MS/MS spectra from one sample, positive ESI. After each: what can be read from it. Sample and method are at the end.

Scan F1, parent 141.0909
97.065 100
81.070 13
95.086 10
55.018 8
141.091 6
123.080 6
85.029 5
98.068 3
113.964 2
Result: The ion is C8H13O2+. Confidence 1.00. RT = 1.2 min

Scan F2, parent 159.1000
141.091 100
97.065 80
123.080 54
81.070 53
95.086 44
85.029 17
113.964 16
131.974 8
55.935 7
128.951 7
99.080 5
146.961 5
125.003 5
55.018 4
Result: Ion C8H15O3+, likely [M+H]+ of C8H14O3; structure open. Confidence 0.99. RT = 1.4 min

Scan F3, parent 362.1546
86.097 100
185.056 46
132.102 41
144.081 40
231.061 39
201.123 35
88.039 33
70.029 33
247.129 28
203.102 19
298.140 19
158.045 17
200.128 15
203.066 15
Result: Ion C14H24N3O8+, likely [M+H]+ of C14H23N3O8; structure open. Confidence 0.98. RT = 1.3 min.
Candidates for C14H23N3O8 [M+H]+, with the chance of each: 10% Asp-Asp-Leu, CC(C)CC(NC(=O)C(CC(=O)O)NC(=O)C(N)CC(=O)O)C(=O)O; 10% Asp-Asp-Ile, CCC(C)C(NC(=O)C(CC(=O)O)NC(=O)C(N)CC(=O)O)C(=O)O; 80% something else

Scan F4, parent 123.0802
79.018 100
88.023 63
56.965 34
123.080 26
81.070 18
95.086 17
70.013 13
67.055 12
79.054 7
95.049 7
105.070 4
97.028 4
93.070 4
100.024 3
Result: Ion C8H11O+, likely [M+H]+ of C8H10O; structure open. Confidence 0.97. RT = 1.4 min

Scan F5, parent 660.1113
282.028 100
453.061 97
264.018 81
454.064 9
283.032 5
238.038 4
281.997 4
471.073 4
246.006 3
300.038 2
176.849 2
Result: No annotation. RT = 0.8 min

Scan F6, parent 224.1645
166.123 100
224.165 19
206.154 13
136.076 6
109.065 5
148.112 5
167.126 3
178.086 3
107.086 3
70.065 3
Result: The ion is C13H22NO2+. Confidence 1.00. RT = 1.2 min

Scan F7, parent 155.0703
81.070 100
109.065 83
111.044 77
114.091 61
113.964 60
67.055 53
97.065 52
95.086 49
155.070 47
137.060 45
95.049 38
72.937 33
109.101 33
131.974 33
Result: The ion is C8H11O3+. Confidence 1.00. RT = 1.1 min

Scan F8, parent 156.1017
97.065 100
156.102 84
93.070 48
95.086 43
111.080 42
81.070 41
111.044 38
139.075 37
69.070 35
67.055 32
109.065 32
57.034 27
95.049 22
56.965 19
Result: The ion is C8H14NO2+. Confidence 0.99. RT = 1.2 min

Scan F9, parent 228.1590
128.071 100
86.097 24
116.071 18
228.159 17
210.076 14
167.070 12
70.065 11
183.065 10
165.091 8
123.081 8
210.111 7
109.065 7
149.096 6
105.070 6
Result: Ion C12H22NO3+, likely [M+H]+ of C12H21NO3; structure open. Confidence 0.94. RT = 1.4 min

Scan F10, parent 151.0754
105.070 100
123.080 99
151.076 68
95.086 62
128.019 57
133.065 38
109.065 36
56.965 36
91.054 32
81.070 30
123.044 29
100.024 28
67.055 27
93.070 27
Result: The ion is C9H11O2+. Confidence 1.00. RT = 1.1 min.
Candidates for C9H12O3 [M+H-H2O]+, with the chance of each: 12% 4-(cyclopenten-1-yl)-4-oxobutanoic acid, O=C(O)CCC(=O)C1=CCCC1; 8% 3-(4-oxocyclohex-2-en-1-yl)propanoic acid, O=C(O)CCC1C=CC(=O)CC1; 80% something else

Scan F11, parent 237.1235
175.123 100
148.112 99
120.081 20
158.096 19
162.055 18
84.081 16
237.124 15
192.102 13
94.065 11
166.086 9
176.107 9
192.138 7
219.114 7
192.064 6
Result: The ion is C12H17N2O3+. Confidence 1.00. RT = 0.8 min.
Candidates for C12H18N2O4 [M+H-H2O]+, with the chance of each: 25% pyrraline, NC(CCCCn1c(C=O)ccc1CO)C(=O)O; 75% something else

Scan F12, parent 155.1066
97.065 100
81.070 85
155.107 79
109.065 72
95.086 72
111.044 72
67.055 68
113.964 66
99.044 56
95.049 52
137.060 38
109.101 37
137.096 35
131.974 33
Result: The ion is C9H15O2+. May be an in-source fragment. Confidence 1.00. RT = 1.3 min

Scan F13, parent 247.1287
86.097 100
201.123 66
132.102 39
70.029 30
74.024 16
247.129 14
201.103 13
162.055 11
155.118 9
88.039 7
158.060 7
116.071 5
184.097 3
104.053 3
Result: Ion C10H19N2O5+, likely [M+H]+ of C10H18N2O5; structure open. Confidence 0.97. RT = 0.7 min.
Candidates for C10H18N2O5 [M+H]+, with the chance of each: 43% beta-Aspartylleucine, CC(C)CC(NC(=O)CC(N)C(=O)O)C(=O)O; 3% Asp-Ile, CCC(C)C(NC(=O)C(N)CC(=O)O)C(=O)O; 54% something else

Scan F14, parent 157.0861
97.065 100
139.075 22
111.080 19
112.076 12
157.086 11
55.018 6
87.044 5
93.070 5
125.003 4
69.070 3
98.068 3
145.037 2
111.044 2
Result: The ion is C8H13O3+. Confidence 1.00. RT = 0.9 min

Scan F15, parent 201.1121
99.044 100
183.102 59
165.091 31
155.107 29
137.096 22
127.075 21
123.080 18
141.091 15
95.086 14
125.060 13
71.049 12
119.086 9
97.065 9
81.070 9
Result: The ion is C10H17O4+. May be an in-source fragment. Confidence 1.00. RT = 1.5 min

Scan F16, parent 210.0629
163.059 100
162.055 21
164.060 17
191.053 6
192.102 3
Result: Unassigned. RT = 0.8 min

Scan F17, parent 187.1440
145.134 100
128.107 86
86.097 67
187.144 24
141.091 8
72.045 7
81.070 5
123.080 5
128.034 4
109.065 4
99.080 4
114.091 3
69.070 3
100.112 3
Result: C9H18N2O2, seen as [M+H]+. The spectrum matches N-(5-acetamidopentyl)acetamide, CC(=O)NCCCCCNC(C)=O (MSI level 2). RT = 0.7 min

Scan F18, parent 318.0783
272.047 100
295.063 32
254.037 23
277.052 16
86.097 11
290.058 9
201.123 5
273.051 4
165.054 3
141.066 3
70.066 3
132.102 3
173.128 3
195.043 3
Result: Unknown. RT = 0.8 min

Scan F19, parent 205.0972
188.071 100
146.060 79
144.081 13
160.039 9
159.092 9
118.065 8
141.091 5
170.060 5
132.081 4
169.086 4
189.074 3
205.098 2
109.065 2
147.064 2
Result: [M+H]+ of Tryptophan (C11H12N2O2); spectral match. c12ccccc1[nH]cc2CC(N)C(=O)O The spectrum does not separate it from O=C(O)CNCc1c[nH]c2ccccc12. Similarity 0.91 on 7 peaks. RT = 0.9 min

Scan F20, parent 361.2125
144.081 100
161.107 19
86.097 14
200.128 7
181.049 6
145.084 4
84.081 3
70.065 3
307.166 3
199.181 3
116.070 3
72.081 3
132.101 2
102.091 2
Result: Ion C20H29N2O4+, likely [M+H]+ of C20H28N2O4; structure open. Confidence 0.92. RT = 1.5 min.
Candidates for C20H28N2O4 [M+H]+, with the chance of each: 14% O=C(CCCCCCCC(O)C(=O)O)NCCc1c[nH]c2ccccc12 (in silico); 5% O=C(O)CCCCCCC(O)CC(=O)NCCc1c[nH]c2ccccc12 (in silico); 81% something else

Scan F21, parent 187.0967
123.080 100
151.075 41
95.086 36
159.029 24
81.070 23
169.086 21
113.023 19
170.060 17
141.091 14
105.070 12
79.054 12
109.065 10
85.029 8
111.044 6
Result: Ion C9H15O4+, likely [M+H]+ of C9H14O4; structure open. Confidence 0.86. RT = 1.5 min

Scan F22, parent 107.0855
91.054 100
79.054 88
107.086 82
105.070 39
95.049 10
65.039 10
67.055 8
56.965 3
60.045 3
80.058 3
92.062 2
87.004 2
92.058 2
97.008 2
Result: The ion is C8H11+. Confidence 1.00. RT = 0.9 min.
Candidates for C8H12O [M+H-H2O]+, with the chance of each: 7% 2,5-dimethylcyclohexa-2,4-dien-1-ol, CC1=CC=C(C)C(O)C1; 6% 1,5-dimethylcyclohexa-2,4-dien-1-ol, CC1=CC=CC(C)(O)C1; 5% 1,4-dimethylcyclohexa-2,4-dien-1-ol, CC1=CCC(C)(O)C=C1; 82% something else

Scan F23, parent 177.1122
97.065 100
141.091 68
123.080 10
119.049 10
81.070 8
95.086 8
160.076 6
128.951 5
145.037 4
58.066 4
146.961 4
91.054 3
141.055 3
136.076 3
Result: Ion C8H17O4+, likely [M+H]+ of C8H16O4; structure open. Confidence 0.95. RT = 0.8 min.
Candidates for C8H16O4 [M+H]+, with the chance of each: 18% CC(O)C1(O)CCC(O)OC1C (in silico); 4% 2,3-Dihydropyrenophorolic acid, CC(O)CCC(O)CCC(=O)O; 78% something else

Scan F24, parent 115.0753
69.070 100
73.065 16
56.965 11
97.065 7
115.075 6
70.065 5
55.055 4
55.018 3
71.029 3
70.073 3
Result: Ion C6H11O2+, likely [M+H]+ of C6H10O2; structure open. Confidence 0.98. RT = 0.8 min.
Candidates for C6H10O2 [M+H]+, with the chance of each: 27% Caprolactone, O=C1CCCCCO1; 5% 5-Hexanolide, CC1CCCC(=O)O1; 4% Gamma-Caprolactone, CCC1CCC(=O)O1; 64% something else

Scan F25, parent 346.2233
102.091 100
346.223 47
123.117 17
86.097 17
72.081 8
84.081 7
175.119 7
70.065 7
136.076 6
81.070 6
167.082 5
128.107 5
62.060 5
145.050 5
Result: Ion C17H32NO6+, likely [M+H]+ of C17H31NO6; structure open. Confidence 0.95. RT = 1.3 min.
Candidates for C17H31NO6 [M+H]+, with the chance of each: 16% CC1(C)CC(OC(=O)CCC(=O)OCCO)CC(C)(C)N1CCO (in silico); 5% CC1(C)CC(OCCOC(=O)CCC(=O)O)CC(C)(C)N1CCO (in silico); 79% something else

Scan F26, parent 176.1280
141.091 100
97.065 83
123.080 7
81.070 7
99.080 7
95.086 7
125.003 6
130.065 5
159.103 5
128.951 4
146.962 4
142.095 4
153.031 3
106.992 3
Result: Ion C8H18NO3+, likely [M+NH4]+ of C8H14O3; structure open. Confidence 0.95. RT = 1.0 min.
Candidates for C8H14O3 [M+NH4]+, with the chance of each: 5% 5-ethyl-5-[(1R)-1-hydroxyethyl]oxolan-2-one, CCC1(C(C)O)CCC(=O)O1; 5% 4-ethyl-5-oxohexanoic acid, CCC(CCC(=O)O)C(C)=O; 4% 6-(1-hydroxyethyl)-5-methyloxan-2-one, CC(O)C1OC(=O)CCC1C; 86% something else

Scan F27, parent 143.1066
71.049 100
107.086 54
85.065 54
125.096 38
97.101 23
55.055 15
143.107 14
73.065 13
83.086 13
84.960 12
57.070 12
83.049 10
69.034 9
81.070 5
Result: The ion is C8H15O2+. Confidence 1.00. RT = 0.9 min

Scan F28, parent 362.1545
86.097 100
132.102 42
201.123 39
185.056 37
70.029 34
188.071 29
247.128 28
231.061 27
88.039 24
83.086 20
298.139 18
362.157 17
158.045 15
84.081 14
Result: Ion C14H24N3O8+, likely [M+H]+ of C14H23N3O8; structure open. Confidence 0.98. RT = 1.0 min.
Candidates for C14H23N3O8 [M+H]+, with the chance of each: 10% Asp-Asp-Leu, CC(C)CC(NC(=O)C(CC(=O)O)NC(=O)C(N)CC(=O)O)C(=O)O; 10% Asp-Asp-Ile, CCC(C)C(NC(=O)C(CC(=O)O)NC(=O)C(N)CC(=O)O)C(=O)O; 80% something else

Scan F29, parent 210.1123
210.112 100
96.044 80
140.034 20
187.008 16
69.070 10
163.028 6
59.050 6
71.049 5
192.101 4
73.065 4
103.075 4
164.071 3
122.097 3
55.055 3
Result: The ion is C11H16NO3+. Confidence 0.98. RT = 1.2 min

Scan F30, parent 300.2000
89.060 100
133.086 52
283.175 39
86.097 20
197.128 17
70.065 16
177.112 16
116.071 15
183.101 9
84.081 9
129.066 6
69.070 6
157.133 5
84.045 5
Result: C12H26O7, seen as [M+NH4]+; assigned to Hexaethylene glycol, OCCOCCOCCOCCOCCOCCO. Class: Organooxygen compounds. Confidence 0.93. RT = 1.4 min.
Candidates for C12H26O7 [M+NH4]+, with the chance of each: 93% Hexaethylene glycol, OCCOCCOCCOCCOCCOCCO; 7% something else

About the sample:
Species: Homo sapiens
Instrument: Q Exactive
Study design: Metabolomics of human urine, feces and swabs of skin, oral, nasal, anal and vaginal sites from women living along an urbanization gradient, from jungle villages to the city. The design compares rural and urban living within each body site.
Clinical group: healthy
Extract: ethanol-water (9:1)
Method: C18 positive ESI, Q Exactive
Material: feces
Project: Amerindians UrbanizationGradient
